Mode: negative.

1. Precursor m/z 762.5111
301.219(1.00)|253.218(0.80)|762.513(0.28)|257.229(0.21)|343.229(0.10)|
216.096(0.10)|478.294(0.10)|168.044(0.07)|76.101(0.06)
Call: C43H73NO8P-; most likely C43H74NO8P as [M-H]-. No structure assigned. Likely class: Glycerophospholipids. (p = 0.99). Elutes at 7.5 min. CE 25.
Peak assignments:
  762.513 C43H73NO8P- precursor
  343.229 C22H31O3-
  301.219 C20H29O2-
  257.229 C19H29-
  253.218 C16H29O2-
  168.044 C4H11NO4P-
Ranked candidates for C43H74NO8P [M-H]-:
  CCC=CCC=CCC=CCC=CCC=CCCCC(=O)OC(COC(=O)CCCCCCCC=CCCCCCC)COP(=O)(O)OCCN(C)C (0.30)
  CCC=CCC=CCC=CCC=CCC=CCCCC(=O)OCC(COP(=O)(O)OCCN(C)C)OC(=O)CCCCCCCC=CCCCCCC (0.18)
  other (0.52)

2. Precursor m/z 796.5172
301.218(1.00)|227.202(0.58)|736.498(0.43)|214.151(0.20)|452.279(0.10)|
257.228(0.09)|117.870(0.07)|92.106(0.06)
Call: PC 14:0_20:5, C42H74NO8P, [M+HCOO]-; phosphatidylcholine by its class-specific fragments. Elutes at 7.4 min. CE 25.
Peak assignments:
  452.279 C21H43NO7P-
  301.218 C20H29O2-
  257.228 C19H29-
  227.202 C14H27O2-

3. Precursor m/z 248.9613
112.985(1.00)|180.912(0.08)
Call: Not annotated. Elutes at 7.4 min. CE 25.

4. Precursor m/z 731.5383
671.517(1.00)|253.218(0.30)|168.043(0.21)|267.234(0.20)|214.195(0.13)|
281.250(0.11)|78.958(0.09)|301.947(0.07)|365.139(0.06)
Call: sphingomyelin; SM 33:2;O2; C38H75N2O6P; [M+HCOO]-. Elutes at 7.4 min. CE 25.
Peak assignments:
  671.517 C37H72N2O6P-
  365.139 C15H26O8P-
  281.250 C18H33O2-
  267.234 C17H31O2-
  253.218 C16H29O2-
  168.043 C8H8O4-•

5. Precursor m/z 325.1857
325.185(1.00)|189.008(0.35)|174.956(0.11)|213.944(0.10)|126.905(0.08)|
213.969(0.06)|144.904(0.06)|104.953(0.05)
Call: Not annotated. Elutes at 7.0 min. CE 25.

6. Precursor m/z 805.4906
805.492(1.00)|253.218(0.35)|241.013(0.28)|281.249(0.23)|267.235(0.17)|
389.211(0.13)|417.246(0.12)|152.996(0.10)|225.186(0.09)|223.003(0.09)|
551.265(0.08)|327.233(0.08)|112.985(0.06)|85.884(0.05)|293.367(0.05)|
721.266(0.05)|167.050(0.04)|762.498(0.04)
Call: PI 16:1_16:1, C41H75O13P, [M-H]-; phosphatidylinositol by its class-specific fragments. Elutes at 6.9 min. CE 25.
Peak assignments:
  805.492 C41H74O13P- precursor
  551.265 C25H44O11P-
  417.246 C28H33O3-
  389.211 C19H34O6P-
  327.233 C15H36O5P-
  281.249 C18H33O2-
  267.235 C17H31O2-
  253.218 C16H29O2-
  241.013 C6H10O8P-
  225.186 C14H25O2-
  223.003 C6H8O7P-
  167.050 C12H7O-
  152.996 C3H6O5P-

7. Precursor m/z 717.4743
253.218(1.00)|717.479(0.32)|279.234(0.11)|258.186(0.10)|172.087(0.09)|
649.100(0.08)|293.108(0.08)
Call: Ion formula probably C38H70O10P-. Elutes at 7.4 min. CE 25.
Peak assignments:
  717.479 C38H70O10P- precursor
  279.234 C18H31O2-
  253.218 C16H29O2-

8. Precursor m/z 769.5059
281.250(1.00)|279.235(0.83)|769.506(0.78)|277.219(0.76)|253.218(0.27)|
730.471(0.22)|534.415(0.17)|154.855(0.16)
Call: C42H74O10P-; most likely C42H75O10P as [M-H]-. No structure assigned. Likely class: Glycerophospholipids. (p = 0.96). Elutes at 7.3 min. CE 25.
Peak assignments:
  769.506 C42H74O10P- precursor
  281.250 C18H33O2-
  277.219 C18H29O2-
  253.218 C16H29O2-

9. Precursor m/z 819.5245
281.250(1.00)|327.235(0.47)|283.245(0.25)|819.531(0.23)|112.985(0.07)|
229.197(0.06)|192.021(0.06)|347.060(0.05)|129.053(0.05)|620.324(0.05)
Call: Composition C46H76O10P-; not identified further. Likely class: Glycerophospholipids. (p = 1.00). Elutes at 7.4 min. CE 25.
Peak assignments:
  327.235 C22H31O2-
  283.245 C21H31-
  281.250 C18H33O2-
  229.197 C17H25-

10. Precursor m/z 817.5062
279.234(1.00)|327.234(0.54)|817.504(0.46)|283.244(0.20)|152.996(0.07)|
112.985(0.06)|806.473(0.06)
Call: Lipid: PG 18:2_22:6 (C46H75O10P, [M-H]-). Double-bond positions are not determined. Elutes at 6.9 min. CE 25.
Peak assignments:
  817.504 C46H74O10P- precursor
  327.234 C22H31O2-
  283.244 C21H31-
  279.234 C18H31O2-
  152.996 C3H6O5P-

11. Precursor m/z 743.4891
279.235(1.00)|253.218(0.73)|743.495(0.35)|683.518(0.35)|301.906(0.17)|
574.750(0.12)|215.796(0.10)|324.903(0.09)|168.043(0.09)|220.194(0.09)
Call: Ion formula probably C40H72O10P-. Elutes at 6.9 min. CE 25.
Peak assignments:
  743.495 C40H72O10P- precursor
  279.235 C18H31O2-
  253.218 C16H29O2-

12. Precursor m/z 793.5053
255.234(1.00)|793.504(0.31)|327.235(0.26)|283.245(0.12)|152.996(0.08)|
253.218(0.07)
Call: [M-H]- of PG 16:0_22:6, C44H75O10P (rule-based lipid annotation). Elutes at 7.4 min. CE 25.
Peak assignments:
  793.504 C44H74O10P- precursor
  255.234 C16H31O2-
  253.218 C16H29O2-
  152.996 C3H6O5P-

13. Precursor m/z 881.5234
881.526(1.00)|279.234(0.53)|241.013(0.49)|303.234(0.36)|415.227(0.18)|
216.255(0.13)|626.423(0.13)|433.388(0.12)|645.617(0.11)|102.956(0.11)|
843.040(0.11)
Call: Lipid: PI 18:2_20:4 (C47H79O13P, [M-H]-). Elutes at 7.3 min. CE 25.
Peak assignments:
  881.526 C47H78O13P- precursor
  415.227 C21H36O6P-
  303.234 C20H31O2-
  279.234 C18H31O2-
  241.013 C6H10O8P-

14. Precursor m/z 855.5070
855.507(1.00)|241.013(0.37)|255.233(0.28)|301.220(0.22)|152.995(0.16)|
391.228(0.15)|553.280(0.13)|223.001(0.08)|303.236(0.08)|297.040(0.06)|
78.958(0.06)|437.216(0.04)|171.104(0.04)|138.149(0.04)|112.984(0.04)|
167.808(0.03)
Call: [M-H]- of PI 16:0_20:5, C45H77O13P (rule-based lipid annotation). Elutes at 7.3 min. CE 25.
Peak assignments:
  855.507 C45H76O13P- precursor
  553.280 C25H46O11P-
  391.228 C26H31O3-
  255.233 C16H31O2-
  241.013 C6H10O8P-
  223.001 C6H8O7P-
  171.104 C9H15O3-

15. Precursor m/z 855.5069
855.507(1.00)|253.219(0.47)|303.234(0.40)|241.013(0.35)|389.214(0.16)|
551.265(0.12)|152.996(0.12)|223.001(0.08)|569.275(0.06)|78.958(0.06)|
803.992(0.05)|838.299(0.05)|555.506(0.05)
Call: Head-group and chain ions give phosphatidylinositol: PI 16:1_20:4, C45H77O13P, [M-H]-. Elutes at 7.2 min. CE 25.
Peak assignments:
  855.507 C45H76O13P- precursor
  569.275 C25H46O12P-
  551.265 C25H44O11P-
  389.214 C26H29O3-
  303.234 C20H31O2-
  253.219 C16H29O2-
  241.013 C6H10O8P-
  152.996 C3H6O5P-

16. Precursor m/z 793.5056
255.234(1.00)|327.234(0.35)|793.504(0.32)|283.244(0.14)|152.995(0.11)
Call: Head-group and chain ions give phosphatidylglycerol (or its isomer BMP): PG 16:0_22:6, C44H75O10P, [M-H]-. Elutes at 7.5 min. CE 25.
Peak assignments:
  793.504 C44H74O10P- precursor
  327.234 C22H31O2-
  283.244 C21H31-
  255.234 C16H31O2-
  152.995 C3H6O5P-

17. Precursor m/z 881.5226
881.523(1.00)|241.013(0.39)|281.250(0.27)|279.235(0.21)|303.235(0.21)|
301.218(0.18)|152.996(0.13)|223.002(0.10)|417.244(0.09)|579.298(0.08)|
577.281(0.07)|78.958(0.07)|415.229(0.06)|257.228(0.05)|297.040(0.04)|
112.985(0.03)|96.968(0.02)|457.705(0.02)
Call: PI 38:6, C47H79O13P, [M-H]-; phosphatidylinositol by its class-specific fragments. Elutes at 7.4 min. CE 25.
Peak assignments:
  881.523 C47H78O13P- precursor
  577.281 C27H46O11P-
  417.244 C21H38O6P-
  415.229 C28H31O3-
  303.235 C20H31O2-
  301.218 C20H29O2-
  297.040 C9H14O9P-
  281.250 C18H33O2-
  279.235 C18H31O2-
  257.228 C19H29-
  241.013 C6H10O8P-
  223.002 C6H8O7P-
  152.996 C3H6O5P-

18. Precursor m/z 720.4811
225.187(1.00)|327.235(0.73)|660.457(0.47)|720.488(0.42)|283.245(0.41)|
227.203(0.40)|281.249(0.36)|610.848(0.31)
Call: No annotation. Elutes at 7.3 min. CE 25.

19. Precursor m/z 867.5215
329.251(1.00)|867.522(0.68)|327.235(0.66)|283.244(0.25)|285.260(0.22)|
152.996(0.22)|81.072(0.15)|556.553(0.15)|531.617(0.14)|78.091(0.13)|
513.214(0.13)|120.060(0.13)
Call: Fragments are those of a phosphatidylglycerol (or its isomer BMP). Mass fits PG 22:5_22:6, C50H77O10P, as [M-H]-. Elutes at 7.2 min. CE 25.
Peak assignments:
  867.522 C50H76O10P- precursor
  285.260 C21H33-
  283.244 C21H31-
  152.996 C3H6O5P-
  81.072 C6H9-

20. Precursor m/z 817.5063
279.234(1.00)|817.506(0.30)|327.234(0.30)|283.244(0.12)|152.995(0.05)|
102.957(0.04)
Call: Lipid: PG 18:2_22:6 (C46H75O10P, [M-H]-). Double-bond positions are not determined. Elutes at 6.7 min. CE 25.
Peak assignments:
  817.506 C46H74O10P- precursor
  327.234 C22H31O2-
  283.244 C21H31-
  279.234 C18H31O2-

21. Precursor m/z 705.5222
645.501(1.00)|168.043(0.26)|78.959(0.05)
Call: Lipid SM 31:1;O2 (C36H73N2O6P, [M+HCOO]-); chains and positions are not fixed. (p = 0.98). Elutes at 7.2 min. CE 25.
Peak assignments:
  645.501 C35H70N2O6P-
  168.043 C4H11NO4P-
  78.959 O3P-

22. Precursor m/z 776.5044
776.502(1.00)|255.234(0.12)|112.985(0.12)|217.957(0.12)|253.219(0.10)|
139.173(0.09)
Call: No confident match or formula. Elutes at 6.8 min. CE 25.

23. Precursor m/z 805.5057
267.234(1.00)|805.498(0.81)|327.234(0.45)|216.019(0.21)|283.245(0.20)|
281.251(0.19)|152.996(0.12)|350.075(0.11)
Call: Fragments are those of a phosphatidylglycerol (or its isomer BMP). Mass fits PG 17:1_22:6, C45H75O10P, as [M-H]-. Elutes at 7.2 min. CE 25.
Peak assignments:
  805.498 C45H74O10P- precursor
  327.234 C22H31O2-
  267.234 C17H31O2-
  216.019 C8H9O5P-•
  152.996 C3H6O5P-

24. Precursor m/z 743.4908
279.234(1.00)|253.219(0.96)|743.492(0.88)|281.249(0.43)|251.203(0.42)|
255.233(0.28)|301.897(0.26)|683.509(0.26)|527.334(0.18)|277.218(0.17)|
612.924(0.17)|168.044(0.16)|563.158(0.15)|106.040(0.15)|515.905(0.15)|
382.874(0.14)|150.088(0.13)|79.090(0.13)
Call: C40H72O10P-; most likely C40H73O10P as [M-H]-. No structure assigned. Likely class: Glycerophospholipids. (p = 0.93). Elutes at 7.3 min. CE 25.
Peak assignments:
  743.492 C40H72O10P- precursor
  281.249 C18H33O2-
  279.234 C18H31O2-
  277.218 C18H29O2-
  255.233 C16H31O2-
  253.219 C16H29O2-
  251.203 C16H27O2-
  168.044 C8H8O4-•

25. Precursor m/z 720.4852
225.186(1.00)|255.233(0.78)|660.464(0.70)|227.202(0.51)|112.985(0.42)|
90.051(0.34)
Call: Fragments are those of a phosphatidylcholine. Mass fits PC 14:0_14:1, C36H70NO8P, as [M+HCOO]-. Elutes at 7.0 min. CE 25.
Peak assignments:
  660.464 C35H67NO8P-
  227.202 C14H27O2-

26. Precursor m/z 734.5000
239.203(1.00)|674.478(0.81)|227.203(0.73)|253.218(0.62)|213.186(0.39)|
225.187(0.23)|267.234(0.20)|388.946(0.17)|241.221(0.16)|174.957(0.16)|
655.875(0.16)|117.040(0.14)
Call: Level 3: PC 29:1 | C37H72NO8P | [M+HCOO]-. Elutes at 7.5 min. CE 25.
Peak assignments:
  674.478 C36H69NO8P-
  267.234 C17H31O2-
  253.218 C16H29O2-
  239.203 C15H27O2-
  227.203 C14H27O2-
  225.187 C14H25O2-
  213.186 C13H25O2-

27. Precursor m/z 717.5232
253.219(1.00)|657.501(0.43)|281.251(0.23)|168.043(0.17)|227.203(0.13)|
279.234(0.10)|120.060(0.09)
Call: SM 32:2;O2, C37H73N2O6P, [M+HCOO]-; sphingomyelin by its class-specific fragments. Sum composition; the individual chains are not resolved. Elutes at 6.9 min. CE 25.
Peak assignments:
  657.501 C36H70N2O6P-
  279.234 C18H31O2-
  253.219 C16H29O2-
  227.203 C14H27O2-
  168.043 C4H11NO4P-

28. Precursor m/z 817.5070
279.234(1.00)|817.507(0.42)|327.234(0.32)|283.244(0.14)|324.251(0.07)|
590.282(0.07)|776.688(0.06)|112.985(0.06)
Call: Composition C46H74O10P-; not identified further. Likely class: Glycerophospholipids. (p = 1.00). Elutes at 7.1 min. CE 25.
Peak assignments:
  817.507 C46H74O10P- precursor
  327.234 C22H31O2-
  283.244 C21H31-
  279.234 C18H31O2-

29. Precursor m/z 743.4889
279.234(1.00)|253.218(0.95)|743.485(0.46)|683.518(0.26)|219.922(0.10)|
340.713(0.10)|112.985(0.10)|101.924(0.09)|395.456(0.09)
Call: Ion formula probably C40H72O10P-. Elutes at 7.2 min. CE 25.
Peak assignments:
  743.485 C40H72O10P- precursor
  279.234 C18H31O2-
  253.218 C16H29O2-

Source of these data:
Sample origin: Homo sapiens
Instrument: ABI Sciex 6600 TripleTOF
Preparation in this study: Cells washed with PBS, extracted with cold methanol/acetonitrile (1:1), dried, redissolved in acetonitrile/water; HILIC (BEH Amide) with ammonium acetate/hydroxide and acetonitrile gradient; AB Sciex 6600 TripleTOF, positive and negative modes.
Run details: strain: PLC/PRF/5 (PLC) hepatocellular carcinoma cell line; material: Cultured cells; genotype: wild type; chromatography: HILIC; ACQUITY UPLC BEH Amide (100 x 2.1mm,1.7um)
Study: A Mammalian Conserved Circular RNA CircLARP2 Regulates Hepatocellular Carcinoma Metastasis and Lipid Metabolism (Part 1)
